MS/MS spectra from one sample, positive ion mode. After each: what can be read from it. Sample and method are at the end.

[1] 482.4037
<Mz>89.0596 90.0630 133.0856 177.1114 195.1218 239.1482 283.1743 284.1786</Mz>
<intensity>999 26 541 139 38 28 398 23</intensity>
<annotation>"" "" "" "" "" "" "C12H27O7+ (loss of C13H29N)" ""</annotation>
Best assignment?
C25H56NO7+; most likely C25H52O7 as [M+NH4]+. No structure assigned. Class: Organooxygen compounds. Estimated probability 0.93. RT 7.4 min.
Possible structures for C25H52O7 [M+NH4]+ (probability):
- CCCCCCCCCCCCCOCCOCCOCCOCCOCCOCCO, p=0.28
- CCCCCCCCCCCC(C)OCCOCCOCCOCCOCCOCCO (in silico), p=0.06
- not listed, p=0.66

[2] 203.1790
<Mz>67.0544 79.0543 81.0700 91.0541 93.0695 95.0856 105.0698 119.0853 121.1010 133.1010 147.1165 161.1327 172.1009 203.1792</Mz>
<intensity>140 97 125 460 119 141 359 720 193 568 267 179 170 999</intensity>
<annotation>"C5H7+ (loss of C10H16)" "C6H7+ (loss of C9H16)" "C6H9+ (loss of C9H14)" "C7H7+ (loss of C8H16)" "C7H9+ (loss of C8H14)" "C7H11+ (loss of C8H12)" "C8H9+ (loss of C7H14)" "C9H11+ (loss of C6H12)" "C9H13+ (loss of C6H10)" "C10H13+ (loss of C5H10)" "C11H15+ (loss of C4H8)" "C12H17+ (loss of C3H6)" "" "C15H23+ precursor"</annotation>
Annotation?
The ion is C15H23+. Estimated probability 1.00. RT 7.4 min.

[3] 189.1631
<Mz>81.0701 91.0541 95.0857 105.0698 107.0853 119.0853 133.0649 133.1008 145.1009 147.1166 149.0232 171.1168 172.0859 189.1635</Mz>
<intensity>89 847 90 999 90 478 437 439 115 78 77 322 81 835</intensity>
<annotation>"C6H9+ (loss of C8H12)" "C7H7+ (loss of C7H14)" "C7H11+ (loss of C7H10)" "C8H9+ (loss of C6H12)" "C8H11+ (loss of C6H10)" "C9H11+ (loss of C5H10)" "" "C10H13+ (loss of C4H8)" "C11H13+ (loss of C3H8)" "C11H15+ (loss of C3H6)" "" "" "" "C14H21+ precursor"</annotation>
Which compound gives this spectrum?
The ion is C14H21+. Estimated probability 1.00. RT 7.4 min.
Possible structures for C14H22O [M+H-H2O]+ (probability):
- 2,6-Di-tert-butylphenol, CC(C)(C)c1cccc(C(C)(C)C)c1O, p=0.10
- 2,4-di-tert-Butylphenol, CC(C)(C)c1ccc(O)c(C(C)(C)C)c1, p=0.05
- not listed, p=0.85

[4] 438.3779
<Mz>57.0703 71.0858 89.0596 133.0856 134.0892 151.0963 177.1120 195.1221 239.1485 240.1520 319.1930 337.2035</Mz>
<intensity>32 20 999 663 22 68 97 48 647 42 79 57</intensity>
<annotation>"" "" "" "" "" "C6H15O4+" "" "C8H19O5+" "C10H23O6+ (loss of C13H29N)" "" "" ""</annotation>
Best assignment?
C23H52NO6+; most likely C23H48O6 as [M+NH4]+. No structure assigned. Class: Organooxygen compounds. Estimated probability 0.97. RT 7.4 min.
Possible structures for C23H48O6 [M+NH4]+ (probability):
- 2-[2-[2-[2-(2-tridecoxyethoxy)ethoxy]ethoxy]ethoxy]ethanol, CCCCCCCCCCCCCOCCOCCOCCOCCOCCO, p=0.14
- CCCCCCCCCCCC(C)OCCOCCOCCOCCOCCO (in silico), p=0.09
- CCCCCCCC(CCCCC)OCCOCCOCCOCCOCCO, p=0.03
- not listed, p=0.74

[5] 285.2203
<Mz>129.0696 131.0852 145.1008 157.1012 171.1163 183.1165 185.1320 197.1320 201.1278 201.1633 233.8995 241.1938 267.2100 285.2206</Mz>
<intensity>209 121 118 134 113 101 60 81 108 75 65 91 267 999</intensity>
<annotation>"C10H9+ (loss of C10H20O)" "C10H11+ (loss of C10H18O)" "C11H13+ (loss of C9H16O)" "C12H13+ (loss of C8H16O)" "C13H15+ (loss of C7H14O)" "C14H15+ (loss of C6H14O)" "C14H17+ (loss of C6H12O)" "C15H17+ (loss of C5H12O)" "C14H17O+ (loss of C6H12)" "C15H21+ (loss of C5H8O)" "" "C18H25+ (loss of C2H4O)" "C20H27+ (loss of H2O)" "C20H29O+ precursor"</annotation>
Which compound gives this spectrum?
The ion is C20H29O+. Estimated probability 1.00. RT 7.4 min.

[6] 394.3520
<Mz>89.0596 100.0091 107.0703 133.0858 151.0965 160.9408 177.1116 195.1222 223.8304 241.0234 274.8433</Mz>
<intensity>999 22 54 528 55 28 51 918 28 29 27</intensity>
<annotation>"" "" "C4H11O3+" "" "C6H15O4+" "" "" "C8H19O5+ (loss of C13H29N)" "" "" ""</annotation>
What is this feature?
C21H48NO5+; most likely C21H44O5 as [M+NH4]+. No structure assigned. Class: Organooxygen compounds. Estimated probability 0.98. RT 7.4 min.
Possible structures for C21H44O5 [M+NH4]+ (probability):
- 2-[2-[2-(2-tridecoxyethoxy)ethoxy]ethoxy]ethanol, CCCCCCCCCCCCCOCCOCCOCCOCCO, p=0.13
- 2-[2-[2-(2-tridecan-7-yloxyethoxy)ethoxy]ethoxy]ethanol, CCCCCCC(CCCCCC)OCCOCCOCCOCCO, p=0.06
- CCCCCCCCCCCC(C)OCCOCCOCCOCCO (in silico), p=0.04
- not listed, p=0.77

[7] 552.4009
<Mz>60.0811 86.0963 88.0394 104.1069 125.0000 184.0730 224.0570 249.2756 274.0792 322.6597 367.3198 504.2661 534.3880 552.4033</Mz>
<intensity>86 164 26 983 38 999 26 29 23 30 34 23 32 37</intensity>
<annotation>"C3H10N+" "C5H12N+" "" "C5H14NO+" "" "C5H15NO4P+" "" "" "" "" "" "" "" "C28H59NO7P+ precursor"</annotation>
Annotation?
lysophosphatidylcholine; LPC 20:0; C28H58NO7P; [M+H]+. Branching and the place of the chain on the backbone are not determined. RT 7.5 min.

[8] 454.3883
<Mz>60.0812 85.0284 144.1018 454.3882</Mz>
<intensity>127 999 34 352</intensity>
<annotation>"C3H10N+" "C4H5O2+" "" "C27H52NO4+ precursor"</annotation>
Best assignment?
CAR 20:1, C27H51NO4, [M+H]+; acylcarnitine by its class-specific fragments. RT 7.5 min.

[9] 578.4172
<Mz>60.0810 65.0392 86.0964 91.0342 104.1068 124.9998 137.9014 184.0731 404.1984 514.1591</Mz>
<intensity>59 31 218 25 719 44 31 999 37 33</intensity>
<annotation>"C3H10N+" "" "C5H12N+" "" "C5H14NO+" "C2H6O4P+" "" "C5H15NO4P+" "" ""</annotation>
Which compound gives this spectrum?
[M+H]+ of LPC 22:1, C30H60NO7P (rule-based lipid annotation). RT 7.6 min.

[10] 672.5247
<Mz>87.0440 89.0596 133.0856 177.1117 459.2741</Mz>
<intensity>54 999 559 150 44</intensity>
<annotation>"C4H7O2+" "C4H9O2+" "C6H13O3+" "C8H17O4+" ""</annotation>
Best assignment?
C34H74NO11+; most likely C34H70O11 as [M+NH4]+. No structure assigned. Class: Organooxygen compounds. Estimated probability 0.92. RT 7.7 min.
Possible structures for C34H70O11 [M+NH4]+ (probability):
- CCCCCCCCCCCCCCOCCOCCOCCOCCOCCOCCOCCOCCOCCOCCO, p=0.28
- CCCCCCCCCCCCC(C)OCCOCCOCCOCCOCCOCCOCCOCCOCCOCCO (in silico), p=0.05
- not listed, p=0.67

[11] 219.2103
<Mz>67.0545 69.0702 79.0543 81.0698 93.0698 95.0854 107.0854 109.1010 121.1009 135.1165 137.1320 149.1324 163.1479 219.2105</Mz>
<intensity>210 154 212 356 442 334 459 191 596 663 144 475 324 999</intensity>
<annotation>"C5H7+ (loss of C11H20)" "C5H9+ (loss of C11H18)" "C6H7+ (loss of C10H20)" "C6H9+ (loss of C10H18)" "C7H9+ (loss of C9H18)" "C7H11+ (loss of C9H16)" "C8H11+ (loss of C8H16)" "C8H13+ (loss of C8H14)" "C9H13+ (loss of C7H14)" "C10H15+ (loss of C6H12)" "C10H17+ (loss of C6H10)" "C11H17+ (loss of C5H10)" "C12H19+ (loss of C4H8)" "C16H27+ precursor"</annotation>
Annotation?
The ion is C16H27+. Estimated probability 1.00. RT 7.7 min.

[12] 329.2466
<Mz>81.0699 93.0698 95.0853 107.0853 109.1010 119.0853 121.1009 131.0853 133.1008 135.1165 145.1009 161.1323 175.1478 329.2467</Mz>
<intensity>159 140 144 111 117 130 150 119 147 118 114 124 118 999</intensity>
<annotation>"C6H9+" "C7H9+" "C7H11+" "C8H11+" "C8H13+" "C9H11+" "C9H13+" "C10H11+ (loss of C12H22O2)" "C10H13+ (loss of C12H20O2)" "C10H15+ (loss of C12H18O2)" "C11H13+ (loss of C11H20O2)" "C12H17+ (loss of C10H16O2)" "C13H19+ (loss of C9H14O2)" "C22H33O2+ precursor"</annotation>
What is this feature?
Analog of FA 22:5; mass difference -2.0157, -H2. Formula C22H32O2, [M+H]+. Most simply two fewer hydrogens (one more ring or double bond), position undetermined. The formula is firmer than the structure. RT 7.7 min.

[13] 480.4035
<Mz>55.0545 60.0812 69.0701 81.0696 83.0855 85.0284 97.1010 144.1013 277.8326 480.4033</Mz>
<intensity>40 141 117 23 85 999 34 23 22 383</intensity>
<annotation>"" "C3H10N+" "C5H9+" "" "C6H11+" "C4H5O2+" "" "" "" "C29H54NO4+ precursor"</annotation>
Annotation?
The ion is C29H54NO4+. Class: Fatty Acyls. Estimated probability 0.98. RT 7.7 min.

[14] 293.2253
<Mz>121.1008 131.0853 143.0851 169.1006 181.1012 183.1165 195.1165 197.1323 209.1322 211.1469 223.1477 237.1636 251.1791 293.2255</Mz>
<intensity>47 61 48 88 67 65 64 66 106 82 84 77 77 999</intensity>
<annotation>"C9H13+ (loss of C13H16)" "C10H11+ (loss of C12H18)" "C11H11+ (loss of C11H18)" "C13H13+ (loss of C9H16)" "C14H13+ (loss of C8H16)" "C14H15+ (loss of C8H14)" "C15H15+ (loss of C7H14)" "C15H17+ (loss of C7H12)" "C16H17+ (loss of C6H12)" "C16H19+ (loss of C6H10)" "C17H19+ (loss of C5H10)" "C18H21+ (loss of C4H8)" "C19H23+ (loss of C3H6)" "C22H29+ precursor"</annotation>
Best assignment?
The ion is C22H29+. This ion alone may not settle the call. Estimated probability 0.94. RT 7.7 min.

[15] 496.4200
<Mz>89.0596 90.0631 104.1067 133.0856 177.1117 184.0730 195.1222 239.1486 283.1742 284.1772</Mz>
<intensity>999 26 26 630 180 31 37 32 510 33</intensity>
<annotation>"" "" "" "" "" "" "" "" "C12H27O7+" ""</annotation>
Best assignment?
C26H58NO7+; most likely C26H54O7 as [M+NH4]+. No structure assigned. Class: Organooxygen compounds. Estimated probability 0.92. RT 7.8 min.
Possible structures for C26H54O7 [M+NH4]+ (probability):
- 3,6,9,12,15,18-Hexaoxadotriacontan-1-ol, CCCCCCCCCCCCCCOCCOCCOCCOCCOCCOCCO, p=0.30
- CCCCCCCCCCCCC(C)OCCOCCOCCOCCOCCOCCO (in silico), p=0.07
- not listed, p=0.63

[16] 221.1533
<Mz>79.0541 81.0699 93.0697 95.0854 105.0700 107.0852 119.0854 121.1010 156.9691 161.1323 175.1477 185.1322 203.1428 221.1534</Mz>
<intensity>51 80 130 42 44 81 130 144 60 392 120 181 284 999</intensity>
<annotation>"C6H7+ (loss of C8H14O2)" "C6H9+ (loss of C8H12O2)" "C7H9+ (loss of C7H12O2)" "C7H11+ (loss of C7H10O2)" "C8H9+ (loss of C6H12O2)" "C8H11+ (loss of C6H10O2)" "C9H11+ (loss of C5H10O2)" "C9H13+ (loss of C5H8O2)" "" "C12H17+ (loss of C2H4O2)" "C13H19+ (loss of CH2O2)" "C14H17+ (loss of 2 H2O)" "C14H19O+ (loss of H2O)" "C14H21O2+ precursor"</annotation>
Which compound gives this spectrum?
The ion is C14H21O2+. Estimated probability 1.00. RT 7.8 min.

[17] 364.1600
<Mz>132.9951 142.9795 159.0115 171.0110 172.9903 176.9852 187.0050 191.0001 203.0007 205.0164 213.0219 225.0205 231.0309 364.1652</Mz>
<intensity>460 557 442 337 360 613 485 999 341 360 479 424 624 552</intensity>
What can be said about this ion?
No annotation. RT 7.8 min.

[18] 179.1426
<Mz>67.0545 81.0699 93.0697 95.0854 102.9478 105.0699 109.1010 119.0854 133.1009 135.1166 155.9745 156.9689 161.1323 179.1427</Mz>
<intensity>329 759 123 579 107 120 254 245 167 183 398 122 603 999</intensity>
<annotation>"C5H7+ (loss of C7H12O)" "C6H9+ (loss of C6H10O)" "C7H9+ (loss of C5H10O)" "C7H11+ (loss of C5H8O)" "" "C8H9+ (loss of C4H10O)" "C8H13+ (loss of C4H6O)" "C9H11+ (loss of C3H8O)" "C10H13+ (loss of C2H6O)" "C10H15+ (loss of C2H4O)" "" "" "C12H17+ (loss of H2O)" "C12H19O+ precursor"</annotation>
What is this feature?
The ion is C12H19O+. Estimated probability 1.00. RT 7.9 min.

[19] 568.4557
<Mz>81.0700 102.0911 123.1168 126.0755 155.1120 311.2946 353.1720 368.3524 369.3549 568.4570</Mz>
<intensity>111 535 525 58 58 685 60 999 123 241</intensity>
<annotation>"C6H9+" "C5H12NO+" "C9H15+" "" "" "C20H39O2+" "" "C23H46NO2+" "" "C33H62NO6+ precursor"</annotation>
What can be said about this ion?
The ion is C33H62NO6+. Class: Fatty Acyls. Estimated probability 0.99. RT 7.9 min.

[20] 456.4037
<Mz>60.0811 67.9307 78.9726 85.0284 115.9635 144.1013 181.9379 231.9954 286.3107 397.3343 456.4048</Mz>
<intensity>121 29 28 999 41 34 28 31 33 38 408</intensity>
<annotation>"C3H10N+" "" "" "C4H5O2+" "" "" "" "" "" "" "C27H54NO4+ precursor"</annotation>
Identity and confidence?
The ion is C27H54NO4+. Class: Fatty Acyls. Estimated probability 1.00. RT 8.2 min.

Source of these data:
Organism: Mus musculus
Mass spectrometer: Q Exactive
Preparation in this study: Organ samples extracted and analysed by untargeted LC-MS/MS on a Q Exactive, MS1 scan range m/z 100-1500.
Sex: female
Material: spleen
Dataset: ABX 3D Mouse Plates 22-28
